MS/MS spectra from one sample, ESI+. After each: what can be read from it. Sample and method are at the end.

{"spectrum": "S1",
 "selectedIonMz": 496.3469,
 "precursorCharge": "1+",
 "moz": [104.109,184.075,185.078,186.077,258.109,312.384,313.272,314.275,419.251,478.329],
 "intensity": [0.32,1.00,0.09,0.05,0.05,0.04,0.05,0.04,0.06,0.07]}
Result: Assigned ions: 478.329 C24H49NO6P+, 419.251 C21H40O6P+, 313.272 C19H37O3+. Composition C24H51NO7P+; not identified further. Estimated probability 0.99. Elutes at 6.2 min.

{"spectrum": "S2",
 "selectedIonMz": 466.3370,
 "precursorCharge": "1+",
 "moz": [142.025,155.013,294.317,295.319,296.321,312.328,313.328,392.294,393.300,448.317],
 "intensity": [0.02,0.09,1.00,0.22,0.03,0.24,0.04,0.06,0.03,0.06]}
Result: Peaks explained: 312.328 C20H42NO+, 294.317 C20H40N+. Likely formula C23H48NO6P ([M+H]+, ion C23H49NO6P+). Estimated probability 0.98. Elutes at 7.0 min.
Chance of each structure for C23H48NO6P [M+H]+: CCCCCCCCC=CCCCCCCCCNCCOP(=O)(O)OCC(O)CO (in silico), p=0.09; not listed, p=0.91

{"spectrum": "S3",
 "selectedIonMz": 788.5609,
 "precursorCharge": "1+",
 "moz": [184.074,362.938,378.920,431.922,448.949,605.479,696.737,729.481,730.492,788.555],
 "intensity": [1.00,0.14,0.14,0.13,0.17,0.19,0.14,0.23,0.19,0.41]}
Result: Composition C44H80NNaO7P+; not identified further. Another ion of the same compound would help confirm this. Estimated probability 0.93. Elutes at 8.6 min.

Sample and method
Source: Acropora yongei
Acquired on: maXis
Material: coral tissue extract
Extract: 70% methanol
Method: C18 UPLC, positive ESI, maXis Q-TOF
Dataset: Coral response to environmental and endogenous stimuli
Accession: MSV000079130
